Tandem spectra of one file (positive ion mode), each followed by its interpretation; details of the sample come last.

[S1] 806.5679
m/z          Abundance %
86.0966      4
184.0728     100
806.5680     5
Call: [M+H]+ of PC 38:6, C46H80NO8P (rule-based lipid annotation). Sum composition; the individual chains are not resolved. RT 20 s. CE 25.
Peak assignments: 806.5680 C46H81NO8P+ (precursor); 184.0728 C5H15NO4P+; 86.0966 C5H12N+

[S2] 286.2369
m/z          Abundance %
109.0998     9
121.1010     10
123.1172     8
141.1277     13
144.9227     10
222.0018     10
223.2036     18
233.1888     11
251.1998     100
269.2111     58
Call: Ion C16H32NO3+, likely [M+NH4]+ of C16H28O3; structure open. RT 21 s. CE 25.
Peak assignments: 269.2111 C16H29O3+ loss of NH3; 251.1998 C16H27O2+ loss of H2O + NH3; 141.1277 C9H17O+; 123.1172 C9H15+; 121.1010 C9H13+

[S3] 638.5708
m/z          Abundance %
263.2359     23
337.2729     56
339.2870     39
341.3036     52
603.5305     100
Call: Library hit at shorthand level: DG 18:0_18:2 | C39H72O5 | [M+NH4]+. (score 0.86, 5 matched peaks). RT 21 s. CE 25.
Peak assignments: 337.2729 C21H37O3+

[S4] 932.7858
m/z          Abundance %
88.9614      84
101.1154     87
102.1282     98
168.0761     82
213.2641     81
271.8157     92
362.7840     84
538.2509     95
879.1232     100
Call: No annotation. RT 22 s. CE 25.

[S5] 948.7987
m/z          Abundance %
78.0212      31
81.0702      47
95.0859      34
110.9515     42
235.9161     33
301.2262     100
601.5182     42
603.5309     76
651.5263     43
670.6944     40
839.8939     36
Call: Composition C59H107NNaO6+; not identified further. Another ion of the same compound would help confirm this. RT 22 s. CE 25.
Peak assignments: 603.5309 C37H72NaO4+; 95.0859 C7H11+; 81.0702 C6H9+

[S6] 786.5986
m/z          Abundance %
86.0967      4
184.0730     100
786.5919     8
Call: [M+H]+ of PC 36:2, C44H84NO8P (rule-based lipid annotation). RT 22 s. CE 25.
Peak assignments: 184.0730 C5H15NO4P+; 86.0967 C5H12N+

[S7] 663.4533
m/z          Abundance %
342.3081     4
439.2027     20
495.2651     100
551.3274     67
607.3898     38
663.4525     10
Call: [M+H]+, C42H63O4P, CC(C)(C)c1ccc(OP(=O)(Oc2ccc(C(C)(C)C)cc2C(C)(C)C)Oc2ccc(C(C)(C)C)cc2C(C)(C)C)c(C(C)(C)C)c1, Tris(2,4-di-tert-butylphenyl)phosphate [level 2]. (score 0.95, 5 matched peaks). RT 24 s. CE 25.
Peak assignments: 663.4525 C42H64O4P+ (precursor); 607.3898 C38H56O4P+ loss of C4H8; 551.3274 C34H48O4P+; 495.2651 C30H40O4P+; 439.2027 C26H32O4P+

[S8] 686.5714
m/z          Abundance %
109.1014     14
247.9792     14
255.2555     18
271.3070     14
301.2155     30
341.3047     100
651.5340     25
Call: Ion formula probably C43H76NO5+. RT 26 s. CE 25.
Peak assignments: 651.5340 C43H71O4+ loss of H2O + NH3; 341.3047 C21H41O3+; 301.2155 C20H29O2+; 109.1014 C8H13+

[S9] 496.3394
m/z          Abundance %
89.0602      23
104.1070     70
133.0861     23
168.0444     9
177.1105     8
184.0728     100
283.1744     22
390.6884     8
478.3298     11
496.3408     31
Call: Fragments are those of a lysophosphatidylcholine. Mass fits LPC 16:0, C24H50NO7P, as [M+H]+. RT 26 s. CE 25.
Peak assignments: 496.3408 C24H51NO7P+ (precursor); 478.3298 C24H49NO6P+ loss of H2O; 184.0728 C5H15NO4P+; 104.1070 C5H14NO+

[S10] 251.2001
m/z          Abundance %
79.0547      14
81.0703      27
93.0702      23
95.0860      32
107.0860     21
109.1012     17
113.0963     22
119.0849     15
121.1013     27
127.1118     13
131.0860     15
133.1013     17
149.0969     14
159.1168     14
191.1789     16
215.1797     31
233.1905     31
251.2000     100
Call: Composition C16H27O2+; not identified further. RT 26 s. CE 25.
Peak assignments: 251.2000 C16H27O2+ (precursor); 233.1905 C16H25O+ loss of H2O; 215.1797 C16H23+ loss of 2 H2O; 191.1789 C14H23+ loss of C2H4O2; 149.0969 C10H13O+; 133.1013 C10H13+; 131.0860 C10H11+; 127.1118 C8H15O+; 121.1013 C9H13+; 119.0849 C9H11+; 113.0963 C7H13O+; 109.1012 C8H13+; 107.0860 C8H11+; 95.0860 C7H11+; 93.0702 C7H9+; 81.0703 C6H9+; 79.0547 C6H7+

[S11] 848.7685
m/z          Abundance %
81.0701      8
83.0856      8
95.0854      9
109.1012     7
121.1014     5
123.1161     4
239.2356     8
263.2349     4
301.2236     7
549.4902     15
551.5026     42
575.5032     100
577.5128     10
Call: Level 3: TG 50:2 | C53H98O6 | [M+NH4]+. Sum composition; the individual chains are not resolved. RT 27 s. CE 25.
Peak assignments: 575.5032 C37H67O4+; 551.5026 C35H67O4+; 549.4902 C35H65O4+; 123.1161 C9H15+; 121.1014 C9H13+; 109.1012 C8H13+; 95.0854 C7H11+; 83.0856 C6H11+; 81.0701 C6H9+

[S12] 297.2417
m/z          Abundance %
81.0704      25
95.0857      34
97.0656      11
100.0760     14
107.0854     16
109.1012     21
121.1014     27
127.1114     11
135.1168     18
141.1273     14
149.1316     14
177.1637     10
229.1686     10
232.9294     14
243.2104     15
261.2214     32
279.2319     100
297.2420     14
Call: Composition C18H33O3+; not identified further. RT 27 s. CE 25.
Peak assignments: 297.2420 C18H33O3+ (precursor); 279.2319 C18H31O2+ loss of H2O; 261.2214 C18H29O+ loss of 2 H2O; 243.2104 C18H27+ loss of 3 H2O; 177.1637 C13H21+; 141.1273 C9H17O+; 135.1168 C10H15+; 127.1114 C8H15O+; 121.1014 C9H13+; 109.1012 C8H13+; 107.0854 C8H11+; 97.0656 C6H9O+; 95.0857 C7H11+; 81.0704 C6H9+

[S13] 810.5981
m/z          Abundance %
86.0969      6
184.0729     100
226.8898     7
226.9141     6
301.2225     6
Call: Lipid: PC 38:4 (C46H84NO8P, [M+H]+). RT 27 s. CE 25.
Peak assignments: 184.0729 C5H15NO4P+; 86.0969 C5H12N+

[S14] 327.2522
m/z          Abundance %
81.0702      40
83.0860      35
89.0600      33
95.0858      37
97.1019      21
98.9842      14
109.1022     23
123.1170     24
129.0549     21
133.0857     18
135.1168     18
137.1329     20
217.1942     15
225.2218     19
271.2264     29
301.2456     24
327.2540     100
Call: Ion formula probably C19H35O4+. RT 28 s. CE 25.
Peak assignments: 327.2540 C19H35O4+ (precursor); 271.2264 C16H31O3+ loss of C3H4O; 225.2218 C15H29O+; 137.1329 C10H17+; 135.1168 C10H15+; 129.0549 C6H9O3+; 123.1170 C9H15+; 109.1022 C8H13+; 97.1019 C7H13+; 95.0858 C7H11+; 83.0860 C6H11+; 81.0702 C6H9+

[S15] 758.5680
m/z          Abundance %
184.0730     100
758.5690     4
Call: Lipid: PC 34:2 (C42H80NO8P, [M+H]+). RT 28 s. CE 25.
Peak assignments: 758.5690 C42H81NO8P+ (precursor); 184.0730 C5H15NO4P+

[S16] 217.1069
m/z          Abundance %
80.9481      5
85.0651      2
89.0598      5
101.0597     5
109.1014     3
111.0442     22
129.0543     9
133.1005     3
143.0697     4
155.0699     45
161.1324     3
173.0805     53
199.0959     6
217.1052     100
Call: Not annotated. RT 29 s. CE 25.

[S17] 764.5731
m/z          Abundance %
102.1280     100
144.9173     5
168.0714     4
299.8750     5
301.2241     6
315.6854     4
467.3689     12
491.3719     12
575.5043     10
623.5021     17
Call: No confident match or formula. RT 30 s. CE 25.

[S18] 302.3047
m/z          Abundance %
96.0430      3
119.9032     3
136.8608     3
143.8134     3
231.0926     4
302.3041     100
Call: No annotation. RT 30 s. CE 25.

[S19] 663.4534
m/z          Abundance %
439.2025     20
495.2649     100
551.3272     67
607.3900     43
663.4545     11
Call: [M+H]+, C42H63O4P, CC(C)(C)c1ccc(OP(=O)(Oc2ccc(C(C)(C)C)cc2C(C)(C)C)Oc2ccc(C(C)(C)C)cc2C(C)(C)C)c(C(C)(C)C)c1, Tris(2,4-di-tert-butylphenyl)phosphate [level 2] Regioisomers cannot be ruled out by MS2. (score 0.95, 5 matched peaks). RT 31 s. CE 25.
Peak assignments: 663.4545 C42H64O4P+ (precursor); 607.3900 C38H56O4P+ loss of C4H8; 551.3272 C34H48O4P+; 495.2649 C30H40O4P+; 439.2025 C26H32O4P+

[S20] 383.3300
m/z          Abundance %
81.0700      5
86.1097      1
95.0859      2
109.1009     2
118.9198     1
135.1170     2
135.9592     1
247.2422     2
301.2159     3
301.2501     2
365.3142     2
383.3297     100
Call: Composition C27H43O+; not identified further. RT 32 s. CE 25.
Peak assignments: 383.3297 C27H43O+ (precursor); 247.2422 C18H31+; 135.1170 C10H15+; 109.1009 C8H13+; 95.0859 C7H11+; 81.0700 C6H9+
Possible structures (probability): 3,5-cholestadien-7-one, CC(C)CCCC(C)C1CCC2C3C(=O)C=C4C=CCCC4(C)C3CCC12C as [M+H]+ (0.29); 7-Oxocholesterol, CC(C)CCCC(C)C1CCC2C3C(=O)C=C4CC(O)CCC4(C)C3CCC12C as [M+H-H2O]+ (0.13); CC(C)CCCC(C)C1CCC2C3C(C=O)=C4C=CCCC4(C)C3CCC12C as [M+H]+ (0.07); CC1=C(C#CC2=CCCC3(C)C2CCC3C(C)CCCC(C)C)CC(O)CC1 as [M+H]+ (0.05); CC(C)CCCC(C)C1CCC2C3CC(=O)C4=CC=CCC4(C)C3CCC12C as [M+H]+ (0.03); none of these (0.43)

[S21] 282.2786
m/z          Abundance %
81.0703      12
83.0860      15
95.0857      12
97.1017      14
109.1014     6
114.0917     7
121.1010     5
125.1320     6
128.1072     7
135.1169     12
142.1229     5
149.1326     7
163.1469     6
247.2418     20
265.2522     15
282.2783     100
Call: Level 3: C18H35NO | [M+H]+ | FA 18:1 amide or isomer. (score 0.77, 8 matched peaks). RT 33 s. CE 25.
Peak assignments: 282.2783 C18H36NO+ (precursor); 265.2522 C18H33O+ loss of NH3; 247.2418 C18H31+ loss of H2O + NH3; 149.1326 C11H17+; 135.1169 C10H15+; 114.0917 C6H12NO+; 97.1017 C7H13+; 95.0857 C7H11+; 83.0860 C6H11+

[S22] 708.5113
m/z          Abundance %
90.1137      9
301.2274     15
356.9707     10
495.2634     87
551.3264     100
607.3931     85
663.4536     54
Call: Unknown. RT 33 s. CE 25.

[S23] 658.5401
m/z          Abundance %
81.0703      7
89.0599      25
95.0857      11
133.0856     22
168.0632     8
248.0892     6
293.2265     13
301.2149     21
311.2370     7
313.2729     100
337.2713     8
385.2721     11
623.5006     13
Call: diacylglycerol; DG 16:0_22:6; C41H68O5; [M+NH4]+. RT 33 s. CE 25.
Peak assignments: 313.2729 C19H37O3+; 311.2370 C22H31O+; 293.2265 C22H29+; 95.0857 C7H11+; 81.0703 C6H9+

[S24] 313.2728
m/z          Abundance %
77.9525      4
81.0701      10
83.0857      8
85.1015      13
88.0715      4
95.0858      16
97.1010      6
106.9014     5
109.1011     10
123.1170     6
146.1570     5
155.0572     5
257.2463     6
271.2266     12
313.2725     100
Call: Composition C19H37O3+; not identified further. Likely class: Glycerolipids. May be an in-source fragment. RT 34 s. CE 25.
Peak assignments: 313.2725 C19H37O3+ (precursor); 271.2266 C16H31O3+ loss of C3H6; 123.1170 C9H15+; 109.1011 C8H13+; 97.1010 C7H13+; 95.0858 C7H11+; 85.1015 C6H13+; 83.0857 C6H11+; 81.0701 C6H9+

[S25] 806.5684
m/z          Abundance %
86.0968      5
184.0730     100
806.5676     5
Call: Lipid: PC 38:6 (C46H80NO8P, [M+H]+). RT 35 s. CE 25.
Peak assignments: 806.5676 C46H81NO8P+ (precursor); 184.0730 C5H15NO4P+; 86.0968 C5H12N+

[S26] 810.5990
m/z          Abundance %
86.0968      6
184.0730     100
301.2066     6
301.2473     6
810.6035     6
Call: Lipid: PC 38:4 (C46H84NO8P, [M+H]+). RT 35 s. CE 25.
Peak assignments: 810.6035 C46H85NO8P+ (precursor); 184.0730 C5H15NO4P+; 86.0968 C5H12N+

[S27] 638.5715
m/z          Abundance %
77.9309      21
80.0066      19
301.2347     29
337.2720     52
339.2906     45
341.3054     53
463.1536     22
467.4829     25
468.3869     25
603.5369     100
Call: [M+NH4]+ of DG 36:2, C39H72O5 (rule-based lipid annotation). RT 37 s. CE 25.
Peak assignments: 603.5369 C39H71O4+ loss of H2O + NH3; 467.4829 C31H63O2+; 341.3054 C21H41O3+; 339.2906 C21H39O3+

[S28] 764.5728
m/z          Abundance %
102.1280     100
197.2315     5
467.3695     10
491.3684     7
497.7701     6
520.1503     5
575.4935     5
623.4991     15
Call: Not annotated. RT 37 s. CE 25.

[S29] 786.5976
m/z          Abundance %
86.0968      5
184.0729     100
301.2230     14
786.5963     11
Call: Lipid: PC 36:2 (C44H84NO8P, [M+H]+). Sum composition; the individual chains are not resolved. RT 38 s. CE 25.
Peak assignments: 786.5963 C44H85NO8P+ (precursor); 184.0729 C5H15NO4P+; 86.0968 C5H12N+

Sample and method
Species: Mus musculus
Acquired on: Thermo Q Exactive Plus Orbitrap
Genotype: wild type
Time: 3 h NAC
Treatment: 24 h fasting then N-acetylcysteine
Method: positive mode, reversed phase C18
Material: liver
Project: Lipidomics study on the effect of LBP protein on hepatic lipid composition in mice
